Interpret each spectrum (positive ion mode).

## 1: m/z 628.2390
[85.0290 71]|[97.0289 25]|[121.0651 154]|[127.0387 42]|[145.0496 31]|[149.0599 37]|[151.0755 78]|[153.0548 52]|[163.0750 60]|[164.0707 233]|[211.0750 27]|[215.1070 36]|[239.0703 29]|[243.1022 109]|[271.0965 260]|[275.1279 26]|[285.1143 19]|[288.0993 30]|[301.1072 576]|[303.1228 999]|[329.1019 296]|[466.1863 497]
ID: C32H38NO12+; most likely C32H37NO12 as [M+H]+. No structure assigned. Confidence 0.91. Observed at 283 s.
Peak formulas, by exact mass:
- 85.0290 C4H5O2+
- 121.0651 C8H9O+
- 127.0387 C6H7O3+
- 151.0755 C9H11O2+
- 153.0548 C8H9O3+
- 163.0750 C10H11O2+
- 164.0707 C9H10NO2+
- 243.1022 C15H15O3+
- 271.0965 C16H15O4+
- 301.1072 C17H17O5+
- 303.1228 C17H19O5+
- 329.1019 C18H17O6+
- 466.1863 C26H28NO7+

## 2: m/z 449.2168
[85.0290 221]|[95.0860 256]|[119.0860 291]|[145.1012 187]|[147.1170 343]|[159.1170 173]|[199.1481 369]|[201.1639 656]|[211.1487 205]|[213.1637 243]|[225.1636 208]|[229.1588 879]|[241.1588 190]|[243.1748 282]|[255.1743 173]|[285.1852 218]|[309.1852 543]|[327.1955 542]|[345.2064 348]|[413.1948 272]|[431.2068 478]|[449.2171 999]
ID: Tentative composition C24H33O8+. Confidence 0.78. Observed at 284 s.
Peak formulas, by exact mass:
- 85.0290 C4H5O2+
- 95.0860 C7H11+
- 119.0860 C9H11+
- 145.1012 C11H13+
- 147.1170 C11H15+
- 159.1170 C12H15+
- 199.1481 C15H19+
- 201.1639 C15H21+
- 211.1487 C16H19+
- 213.1637 C16H21+
- 225.1636 C17H21+
- 229.1588 C16H21O+
- 241.1588 C17H21O+
- 243.1748 C17H23O+
- 255.1743 C18H23O+
- 285.1852 C19H25O2+
- 309.1852 C21H25O2+
- 327.1955 C21H27O3+
- 345.2064 C21H29O4+
- 431.2068 C24H31O7+ (H2O lost)
- 449.2171 C24H33O8+ precursor

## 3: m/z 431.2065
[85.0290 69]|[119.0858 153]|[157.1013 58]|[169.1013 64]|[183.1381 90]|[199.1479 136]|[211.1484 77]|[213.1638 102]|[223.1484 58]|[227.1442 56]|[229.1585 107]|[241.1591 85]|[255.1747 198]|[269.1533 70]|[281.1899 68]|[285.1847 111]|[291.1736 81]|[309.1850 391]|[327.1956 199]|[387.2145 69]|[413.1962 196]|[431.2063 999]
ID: Level 4: C24H31O7+. May be an in-source fragment of scan 2. Observed at 285 s.
Peak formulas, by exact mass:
- 85.0290 C4H5O2+
- 119.0858 C9H11+
- 157.1013 C12H13+
- 169.1013 C13H13+
- 183.1381 C11H19O2+
- 199.1479 C15H19+
- 211.1484 C16H19+
- 213.1638 C16H21+
- 223.1484 C17H19+
- 227.1442 C16H19O+
- 229.1585 C16H21O+
- 241.1591 C17H21O+
- 255.1747 C18H23O+
- 269.1533 C18H21O2+
- 281.1899 C20H25O+
- 285.1847 C19H25O2+
- 309.1850 C21H25O2+
- 327.1956 C21H27O3+
- 413.1962 C24H29O6+ (H2O lost)
- 431.2063 C24H31O7+ precursor

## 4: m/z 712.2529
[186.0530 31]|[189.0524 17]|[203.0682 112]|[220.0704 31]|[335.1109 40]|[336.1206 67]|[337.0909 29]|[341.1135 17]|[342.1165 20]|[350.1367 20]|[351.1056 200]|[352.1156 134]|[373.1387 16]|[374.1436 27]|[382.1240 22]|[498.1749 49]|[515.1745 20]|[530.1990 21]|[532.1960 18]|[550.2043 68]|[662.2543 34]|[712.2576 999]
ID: Not annotated. Observed at 285 s.

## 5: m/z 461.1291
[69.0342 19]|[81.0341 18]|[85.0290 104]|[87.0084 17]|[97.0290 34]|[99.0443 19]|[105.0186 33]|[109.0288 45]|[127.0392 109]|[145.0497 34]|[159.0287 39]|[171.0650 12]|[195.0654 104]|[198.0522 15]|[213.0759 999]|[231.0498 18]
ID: Composition C19H25O13+; not identified further. Confidence 0.99. Observed at 286 s.
Peak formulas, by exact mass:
- 85.0290 C4H5O2+
- 109.0288 C6H5O2+
- 127.0392 C6H7O3+
- 195.0654 C10H11O4+
- 213.0759 C10H13O5+

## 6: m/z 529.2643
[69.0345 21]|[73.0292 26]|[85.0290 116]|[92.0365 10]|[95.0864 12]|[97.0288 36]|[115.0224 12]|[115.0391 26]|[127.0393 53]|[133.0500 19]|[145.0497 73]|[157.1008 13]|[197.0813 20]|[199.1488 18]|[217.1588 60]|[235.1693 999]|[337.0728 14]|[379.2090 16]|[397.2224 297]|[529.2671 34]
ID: C26H41O11+; most likely C26H40O11 as [M+H]+. No structure assigned. Class: Prenol lipids. Confidence 0.87. Observed at 286 s.
Peak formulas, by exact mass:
- 85.0290 C4H5O2+
- 127.0393 C6H7O3+
- 145.0497 C6H9O4+
- 217.1588 C15H21O+
- 235.1693 C15H23O2+
- 397.2224 C21H33O7+
- 529.2671 C26H41O11+ precursor

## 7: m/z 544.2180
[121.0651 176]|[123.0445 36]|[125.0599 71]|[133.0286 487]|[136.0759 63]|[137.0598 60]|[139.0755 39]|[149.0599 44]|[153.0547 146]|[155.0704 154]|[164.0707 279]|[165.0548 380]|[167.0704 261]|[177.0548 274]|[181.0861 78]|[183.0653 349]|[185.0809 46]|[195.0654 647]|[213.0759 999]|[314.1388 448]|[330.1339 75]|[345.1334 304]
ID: Tentative composition C28H34NO10+. Confidence 0.74. Observed at 287 s.
Peak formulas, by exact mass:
- 121.0651 C8H9O+
- 125.0599 C7H9O2+
- 133.0286 C8H5O2+
- 136.0759 C8H10NO+
- 137.0598 C8H9O2+
- 149.0599 C9H9O2+
- 153.0547 C8H9O3+
- 155.0704 C8H11O3+
- 164.0707 C9H10NO2+
- 165.0548 C9H9O3+
- 167.0704 C9H11O3+
- 177.0548 C10H9O3+
- 181.0861 C10H13O3+
- 183.0653 C9H11O4+
- 185.0809 C9H13O4+
- 195.0654 C10H11O4+
- 213.0759 C10H13O5+
- 314.1388 C18H20NO4+
- 330.1339 C18H20NO5+
- 345.1334 C19H21O6+

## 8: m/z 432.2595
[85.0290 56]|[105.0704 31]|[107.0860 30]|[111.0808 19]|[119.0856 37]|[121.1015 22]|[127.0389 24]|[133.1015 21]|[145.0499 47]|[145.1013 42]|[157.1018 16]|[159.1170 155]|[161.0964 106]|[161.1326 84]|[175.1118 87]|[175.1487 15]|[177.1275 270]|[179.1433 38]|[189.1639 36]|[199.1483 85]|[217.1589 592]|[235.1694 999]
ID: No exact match. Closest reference: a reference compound, CC(=O)CCC1=C(C)C(OC2OC(CO)C(O)C(O)C2O)C(O)CC1(C)C ([M+NH4]+ 406.2435), shifted by +26.0157 (+C2H2). (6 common, 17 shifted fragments) Formula C21H34O8, [M+NH4]+. Most simply C2H2 more (two carbons and a double bond), position undetermined. The link is tentative. Observed at 287 s.
Peak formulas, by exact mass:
- 85.0290 C4H5O2+
- 105.0704 C8H9+
- 107.0860 C8H11+
- 119.0856 C9H11+
- 121.1015 C9H13+
- 133.1015 C10H13+
- 145.0499 C6H9O4+
- 145.1013 C11H13+
- 157.1018 C12H13+
- 159.1170 C12H15+
- 161.0964 C11H13O+
- 161.1326 C12H17+
- 175.1118 C12H15O+
- 175.1487 C13H19+
- 177.1275 C12H17O+
- 189.1639 C14H21+
- 199.1483 C15H19+
- 217.1589 C15H21O+
- 235.1694 C15H23O2+

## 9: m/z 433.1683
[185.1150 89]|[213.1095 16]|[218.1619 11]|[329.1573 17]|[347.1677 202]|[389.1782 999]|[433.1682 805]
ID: C17H30NaO11+; most likely C17H30O11 as [M+Na]+. No structure assigned. Confidence 0.97. Observed at 288 s.
Peak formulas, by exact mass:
- 185.1150 C8H18NaO3+
- 347.1677 C14H28NaO8+ (C3H2O3 lost)
- 389.1782 C16H30NaO9+ (CO2 lost)
- 433.1682 C17H30NaO11+ precursor

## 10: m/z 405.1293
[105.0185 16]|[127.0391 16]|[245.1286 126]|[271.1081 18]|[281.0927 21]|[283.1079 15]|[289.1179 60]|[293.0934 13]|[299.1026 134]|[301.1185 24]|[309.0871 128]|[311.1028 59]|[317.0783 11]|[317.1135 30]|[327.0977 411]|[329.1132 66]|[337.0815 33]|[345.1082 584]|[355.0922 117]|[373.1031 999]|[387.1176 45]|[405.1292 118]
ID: C19H21N2O8+; most likely C19H20N2O8 as [M+H]+. No structure assigned. Confidence 0.86. Observed at 289 s.
Peak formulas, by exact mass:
- 245.1286 C14H17N2O2+
- 289.1179 C15H17N2O4+
- 299.1026 C16H15N2O4+
- 309.0871 C17H13N2O4+ (C2H8O4 lost)
- 311.1028 C17H15N2O4+ (C2H6O4 lost)
- 327.0977 C17H15N2O5+ (C2H6O3 lost)
- 329.1132 C17H17N2O5+ (C2H4O3 lost)
- 345.1082 C17H17N2O6+ (C2H4O2 lost)
- 355.0922 C18H15N2O6+ (CH6O2 lost)
- 373.1031 C18H17N2O7+ (CH4O lost)
- 405.1292 C19H21N2O8+ precursor

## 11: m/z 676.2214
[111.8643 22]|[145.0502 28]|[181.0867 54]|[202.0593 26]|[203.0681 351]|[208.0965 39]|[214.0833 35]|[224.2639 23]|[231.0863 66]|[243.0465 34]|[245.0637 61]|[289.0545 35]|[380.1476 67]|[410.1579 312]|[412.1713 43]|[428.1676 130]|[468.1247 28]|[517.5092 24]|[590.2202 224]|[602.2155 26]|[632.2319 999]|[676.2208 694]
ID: C30H39NNaO15+; most likely C30H39NO15 as [M+Na]+. No structure assigned. Confidence 0.96. Observed at 289 s.
Ranked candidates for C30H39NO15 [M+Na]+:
- C=CC1C(OC2OC(COC(=O)CC(=O)O)C(O)C(O)C2O)OC=C(C(=O)OC)C1CC1NCCc2cc(OC)c(OC)c(O)c21 (in silico): 10%
- C=CC1C(OC2OC(COC(=O)CC(=O)O)C(O)C(O)C2O)OC=C(C(=O)OC)C1CC1NCCc2c1cc(OC)c(OC)c2O (in silico): 7%
- none of these: 83%
Peak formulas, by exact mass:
- 181.0867 C10H13O3+
- 203.0681 C10H12NaO3+
- 231.0863 C10H15O6+
- 245.0637 C8H14NaO7+
- 380.1476 C20H23NNaO5+
- 410.1579 C21H25NNaO6+
- 428.1676 C21H27NNaO7+
- 590.2202 C27H37NNaO12+ (C3H2O3 lost)
- 632.2319 C29H39NNaO13+ (CO2 lost)
- 676.2208 C30H39NNaO15+ precursor

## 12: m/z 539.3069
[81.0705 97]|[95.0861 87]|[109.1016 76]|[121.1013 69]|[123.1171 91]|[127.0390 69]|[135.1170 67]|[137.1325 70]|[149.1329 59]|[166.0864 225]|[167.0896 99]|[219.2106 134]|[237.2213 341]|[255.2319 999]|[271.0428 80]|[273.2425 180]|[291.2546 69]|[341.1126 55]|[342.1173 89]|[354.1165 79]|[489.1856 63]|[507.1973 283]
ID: C25H47O12+; most likely C25H46O12 as [M+H]+. No structure assigned. Confidence 0.93. Observed at 290 s.
Peak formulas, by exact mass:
- 81.0705 C6H9+
- 95.0861 C7H11+
- 109.1016 C8H13+
- 121.1013 C9H13+
- 123.1171 C9H15+
- 127.0390 C6H7O3+
- 135.1170 C10H15+
- 137.1325 C10H17+
- 149.1329 C11H17+
- 219.2106 C16H27+
- 237.2213 C16H29O+
- 255.2319 C16H31O2+
- 273.2425 C16H33O3+

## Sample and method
Study organism: Viridiplantae
Acquired on: Orbitrap Fusion
Setting: botanical garden, adult live plants
Dataset: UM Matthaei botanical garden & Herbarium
